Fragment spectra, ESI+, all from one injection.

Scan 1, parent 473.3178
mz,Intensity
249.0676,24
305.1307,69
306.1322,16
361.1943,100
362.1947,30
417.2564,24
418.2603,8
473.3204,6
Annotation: C29H46O3P+; most likely C29H45O3P as [M+H]+. No structure assigned. Likely class: Benzene and substituted derivatives. RT = 9.8 min.
Chance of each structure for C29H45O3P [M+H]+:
- CC(C)(C)c1ccc(OP(C)(=O)Oc2ccc(C(C)(C)C)cc2C(C)(C)C)c(C(C)(C)C)c1 (25%)
- bis(2,4-ditert-butylphenyl) methyl phosphite, COP(Oc1ccc(C(C)(C)C)cc1C(C)(C)C)Oc1ccc(C(C)(C)C)cc1C(C)(C)C (14%)
- Cc1cc(C(C)(C)C)c(OP(O)Oc2ccc(C(C)(C)C)cc2C(C)(C)C)c(C(C)(C)C)c1 (11%)
- something else (50%)
Assigned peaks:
- 473.3204: precursor
- 417.2564: C25H38O3P+ (C4H8 lost)
- 361.1943: C21H30O3P+
- 305.1307: C17H22O3P+
- 249.0676: C13H14O3P+

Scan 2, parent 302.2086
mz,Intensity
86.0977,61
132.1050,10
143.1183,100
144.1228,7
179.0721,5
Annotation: C14H28N3O4+; most likely C14H27N3O4 as [M+H]+. No structure assigned. RT = 3.5 min.
Chance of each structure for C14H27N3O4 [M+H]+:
- Gly-Ile-Ile, CCC(C)C(NC(=O)C(NC(=O)CN)C(C)CC)C(=O)O (17%)
- Gly-Leu-Ile, CCC(C)C(NC(=O)C(CC(C)C)NC(=O)CN)C(=O)O (5%)
- Gly-Ile-Leu, CCC(C)C(NC(=O)CN)C(=O)NC(CC(C)C)C(=O)O (4%)
- something else (74%)
Assigned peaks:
- 143.1183: C7H15N2O+
- 86.0977: C5H12N+

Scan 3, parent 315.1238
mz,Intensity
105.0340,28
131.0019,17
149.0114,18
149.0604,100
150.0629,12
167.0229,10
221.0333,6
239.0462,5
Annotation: Diethylene glycol dibenzoate, O=C(OCCOCCOC(=O)c1ccccc1)c1ccccc1 or a close isomer (C18H18O5, [M+H]+). RT = 13.5 min.
Chance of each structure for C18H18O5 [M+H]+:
- Diethylene glycol dibenzoate, O=C(OCCOCCOC(=O)c1ccccc1)c1ccccc1 (41%)
- something else (59%)
Assigned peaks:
- 149.0604: C9H9O2+
- 105.0340: C7H5O+

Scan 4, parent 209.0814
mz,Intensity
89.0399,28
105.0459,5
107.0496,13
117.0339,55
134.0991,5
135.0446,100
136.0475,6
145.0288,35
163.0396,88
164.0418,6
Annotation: Formula C11H12O4, ion [M+H]+. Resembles Ethyl caffeate (CCOC(=O)C=Cc1ccc(O)c(O)c1) but not peak for peak; possibly an isomer. Compound class: Cinnamic acids and derivatives. RT = 4.6 min.
Assigned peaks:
- 163.0396: C9H7O3+ (C2H6O lost)
- 145.0288: C9H5O2+ (C2H8O2 lost)
- 135.0446: C8H7O2+ (C3H6O2 lost)
- 117.0339: C8H5O+ (C3H8O3 lost)
- 107.0496: C7H7O+
- 89.0399: C7H5+

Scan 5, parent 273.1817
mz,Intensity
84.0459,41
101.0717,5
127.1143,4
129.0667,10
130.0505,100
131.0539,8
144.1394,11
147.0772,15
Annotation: Level 2: C13H24N2O4 | [M+H]+ | CCCCCCCC(=O)NC(CCC(N)=O)C(=O)O. RT = 4.5 min.
Assigned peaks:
- 147.0772: C5H11N2O3+ from *NC(CCC(N)=O)C(=O)O
- 144.1394: C8H18NO+ from *NC(=O)CCCCCCC
- 130.0505: C5H8NO3+ from *C(CCC(N)=O)C(=O)O
- 129.0667: C5H9N2O2+
- 101.0717: C4H9N2O+
- 84.0459: C4H6NO+

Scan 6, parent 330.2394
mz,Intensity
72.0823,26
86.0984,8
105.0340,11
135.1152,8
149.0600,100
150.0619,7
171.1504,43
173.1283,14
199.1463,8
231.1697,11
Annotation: C16H32N3O4+; most likely C16H31N3O4 as [M+H]+. No structure assigned. RT = 3.3 min.
Chance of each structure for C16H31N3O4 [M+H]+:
- Val-Val-Ile, CCC(C)C(NC(=O)C(NC(=O)C(N)C(C)C)C(C)C)C(=O)O (8%)
- Val-Val-Leu, CC(C)CC(NC(=O)C(NC(=O)C(N)C(C)C)C(C)C)C(=O)O (5%)
- something else (87%)
Assigned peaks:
- 199.1463: C10H19N2O2+
- 171.1504: C9H19N2O+
- 149.0600: C9H9O2+
- 105.0340: C7H5O+

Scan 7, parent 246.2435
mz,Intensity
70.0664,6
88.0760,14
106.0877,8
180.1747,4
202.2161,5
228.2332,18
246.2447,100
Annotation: Composition C14H32NO2+; not identified further. Likely class: Fatty Acyls. RT = 5.1 min.
Assigned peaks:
- 246.2447: precursor
- 228.2332: C14H30NO+ (H2O lost)

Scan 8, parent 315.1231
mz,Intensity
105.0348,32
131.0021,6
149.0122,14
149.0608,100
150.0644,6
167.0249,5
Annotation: Diethylene glycol dibenzoate, O=C(OCCOCCOC(=O)c1ccccc1)c1ccccc1 or a close isomer (C18H18O5, [M+H]+). RT = 13.6 min.
Chance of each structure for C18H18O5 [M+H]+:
- Diethylene glycol dibenzoate, O=C(OCCOCCOC(=O)c1ccccc1)c1ccccc1 (41%)
- something else (59%)
Assigned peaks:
- 149.0608: C9H9O2+
- 105.0348: C7H5O+

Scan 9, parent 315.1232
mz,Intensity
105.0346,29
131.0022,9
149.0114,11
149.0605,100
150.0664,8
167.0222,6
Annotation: Diethylene glycol dibenzoate, O=C(OCCOCCOC(=O)c1ccccc1)c1ccccc1 or a close isomer (C18H18O5, [M+H]+). RT = 13.6 min.
Chance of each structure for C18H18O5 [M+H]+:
- Diethylene glycol dibenzoate, O=C(OCCOCCOC(=O)c1ccccc1)c1ccccc1 (41%)
- something else (59%)
Assigned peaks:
- 149.0605: C9H9O2+
- 105.0346: C7H5O+

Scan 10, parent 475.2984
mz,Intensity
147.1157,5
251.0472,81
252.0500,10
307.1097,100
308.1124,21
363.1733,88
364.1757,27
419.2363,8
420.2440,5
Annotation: C28H44O4P+; most likely C28H43O4P as [M+H]+. No structure assigned. Likely class: Organic phosphoric acids and derivatives. RT = 8.3 min.
Chance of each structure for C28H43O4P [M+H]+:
- bis(2,4-ditert-butylphenyl) hydrogen phosphate, CC(C)(C)c1ccc(OP(=O)(O)Oc2ccc(C(C)(C)C)cc2C(C)(C)C)c(C(C)(C)C)c1 (30%)
- bis(2,6-ditert-butylphenyl) hydrogen phosphate, CC(C)(C)c1cccc(C(C)(C)C)c1OP(=O)(O)Oc1c(C(C)(C)C)cccc1C(C)(C)C (7%)
- CC(C)(C)CC(C)(C)c1ccc(OP(=O)(O)Oc2ccc(C(C)(C)CC(C)(C)C)cc2)cc1 (4%)
- bis(3,5-ditert-butylphenyl) hydrogen phosphate, CC(C)(C)c1cc(OP(=O)(O)Oc2cc(C(C)(C)C)cc(C(C)(C)C)c2)cc(C(C)(C)C)c1 (3%)
- something else (56%)
Assigned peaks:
- 419.2363: C24H36O4P+ (C4H8 lost)
- 363.1733: C20H28O4P+
- 307.1097: C16H20O4P+
- 251.0472: C12H12O4P+

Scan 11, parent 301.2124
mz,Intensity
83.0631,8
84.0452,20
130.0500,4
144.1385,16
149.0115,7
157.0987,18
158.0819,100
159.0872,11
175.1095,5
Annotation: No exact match. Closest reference: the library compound, CCCCCCCC(=O)NC(CCCN)C(=O)O ([M+H]+ 259.2016), shifted by +42.0106 (+C2H2O). Formula C15H28N2O4, [M+H]+. The scaffold is a hypothesis. RT = 5.2 min.
Assigned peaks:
- 175.1095: C7H15N2O3+
- 158.0819: C7H12NO3+
- 157.0987: C7H13N2O2+
- 144.1385: C8H18NO+

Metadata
Source given for the study: food fermentation metagenome
Instrument: maXis
Study design: Untargeted LC-MS/MS metabolomics of commercial and homemade fermented beverages and related liquid foods (beer, wine, kombucha, spirits, kefir and others) from the Global FoodOmics project. Samples differ by product type and there is no experimental intervention.
Preparation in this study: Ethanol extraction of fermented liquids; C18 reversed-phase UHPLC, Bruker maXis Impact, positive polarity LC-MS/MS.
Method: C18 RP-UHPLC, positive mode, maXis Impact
Extract: ethanol
Dataset: GFOP - Food - Plate3 fermentedLQ
